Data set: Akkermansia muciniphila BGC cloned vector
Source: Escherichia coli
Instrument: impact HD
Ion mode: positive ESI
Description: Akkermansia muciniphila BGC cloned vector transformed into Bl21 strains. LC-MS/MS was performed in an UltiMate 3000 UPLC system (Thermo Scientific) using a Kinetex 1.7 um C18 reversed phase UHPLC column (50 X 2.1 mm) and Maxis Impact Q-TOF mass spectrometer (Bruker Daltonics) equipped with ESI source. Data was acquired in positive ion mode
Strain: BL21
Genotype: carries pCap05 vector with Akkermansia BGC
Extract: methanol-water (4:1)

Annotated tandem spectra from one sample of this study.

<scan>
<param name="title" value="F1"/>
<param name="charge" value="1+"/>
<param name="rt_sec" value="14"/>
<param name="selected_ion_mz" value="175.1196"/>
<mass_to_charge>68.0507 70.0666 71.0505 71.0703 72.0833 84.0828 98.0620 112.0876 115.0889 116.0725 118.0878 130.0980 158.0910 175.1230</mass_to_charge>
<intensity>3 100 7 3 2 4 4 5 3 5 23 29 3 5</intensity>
<ann>"" "C4H8N+ (C2H7N3O2 lost)" "C4H7O+ (C2H8N4O lost)" "" "" "" "" "C5H10N3+ (CH5NO2 lost)" "" "" "C5H12NO2+ (CH3N3 lost)" "C5H12N3O+ (CH3NO lost)" "" ""</ann>
</scan>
Ion formula C6H15N4O2+; adduct and structure open. Class: Carboxylic acids and derivatives. Confidence 1.00.

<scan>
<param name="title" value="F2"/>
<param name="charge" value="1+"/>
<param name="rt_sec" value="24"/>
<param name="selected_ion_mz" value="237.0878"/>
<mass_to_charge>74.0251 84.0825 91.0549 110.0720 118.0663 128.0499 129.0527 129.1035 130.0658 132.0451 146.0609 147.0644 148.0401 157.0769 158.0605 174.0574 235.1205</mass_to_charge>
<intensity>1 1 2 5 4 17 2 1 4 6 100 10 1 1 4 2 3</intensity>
<ann>"" "" "" "" "" "C9H6N+ (C2H7NO4 lost)" "" "" "" "C8H6NO+ (C3H7NO3 lost)" "C9H8NO+ (C2H5NO3 lost)" "" "" "" "C10H8NO+ (CH5NO3 lost)" "" ""</ann>
</scan>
C11H13N2O4+; most likely C11H12N2O4 as [M+H]+. No structure assigned. Confidence 0.73.
Ranked candidates for C11H12N2O4 [M+H]+: 3-(3-hydroxy-2-oxo-2,3-dihydro-1H-indol-3-yl)-alanine, NC(CC1(O)C(=O)Nc2ccccc21)C(=O)O: 0.22; Formylkynurenine, NC(CC(=O)c1ccccc1NC=O)C(=O)O: 0.11; other: 0.67

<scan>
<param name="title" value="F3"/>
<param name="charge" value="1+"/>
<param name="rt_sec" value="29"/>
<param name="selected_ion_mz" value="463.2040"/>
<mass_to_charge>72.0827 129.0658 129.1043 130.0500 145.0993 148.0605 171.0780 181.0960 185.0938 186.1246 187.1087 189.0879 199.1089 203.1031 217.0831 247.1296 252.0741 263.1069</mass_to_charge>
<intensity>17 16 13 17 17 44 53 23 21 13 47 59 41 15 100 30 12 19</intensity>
<ann>"" "C5H9N2O2+" "" "C5H8NO3+" "" "" "C7H11N2O3+" "" "C8H13N2O3+" "C8H16N3O2+" "C8H15N2O3+" "C7H13N2O4+" "C9H15N2O3+" "C8H15N2O4+" "C8H13N2O5+" "C10H19N2O5+" "C8H14NO8+" ""</ann>
</scan>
C18H31N4O10+; most likely C18H30N4O10 as [M+H]+. No structure assigned. Class: Polypeptides. Confidence 0.97.

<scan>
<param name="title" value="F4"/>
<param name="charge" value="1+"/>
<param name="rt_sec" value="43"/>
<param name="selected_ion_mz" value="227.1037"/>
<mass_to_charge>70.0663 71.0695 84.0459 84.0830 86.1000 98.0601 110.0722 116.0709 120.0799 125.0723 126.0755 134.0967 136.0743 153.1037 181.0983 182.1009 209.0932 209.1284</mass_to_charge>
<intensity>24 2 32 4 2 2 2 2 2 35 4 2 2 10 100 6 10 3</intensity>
<ann>"C4H8N+ (C6H7NO4 lost)" "" "C4H6NO+ (C6H9NO3 lost)" "" "" "" "" "" "" "C6H9N2O+ (C4H6O3 lost)" "" "" "" "C8H13N2O+ (C2H2O3 lost)" "C9H13N2O2+ (CH2O2 lost)" "" "C10H13N2O3+ (H2O lost)" ""</ann>
</scan>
Ion formula C10H15N2O4+; adduct and structure open. Class: Carboxylic acids and derivatives. Confidence 1.00.

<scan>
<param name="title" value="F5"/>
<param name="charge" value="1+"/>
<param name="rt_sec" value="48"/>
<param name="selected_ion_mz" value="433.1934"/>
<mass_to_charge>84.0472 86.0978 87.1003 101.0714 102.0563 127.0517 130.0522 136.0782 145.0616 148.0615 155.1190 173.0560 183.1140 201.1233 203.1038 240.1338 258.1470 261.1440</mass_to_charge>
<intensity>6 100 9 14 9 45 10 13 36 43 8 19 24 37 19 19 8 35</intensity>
<ann>"" "C5H12N+" "" "C4H9N2O+" "C4H8NO2+" "C5H7N2O2+" "" "" "C5H9N2O3+" "C5H10NO4+" "C8H15N2O+" "C6H9N2O4+" "C9H15N2O2+" "" "C8H15N2O4+" "" "C11H20N3O4+ (C6H9NO5 lost)" ""</ann>
</scan>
C17H29N4O9+; most likely C17H28N4O9 as [M+H]+. No structure assigned. Class: Polypeptides. Confidence 0.98.
Ranked candidates for C17H28N4O9 [M+H]+: CC(C)CC(NC(=O)C(CC(=O)O)NC(=O)CN)C(=O)NC(CCC(=O)O)C(=O)O (in silico): 0.15; other: 0.85
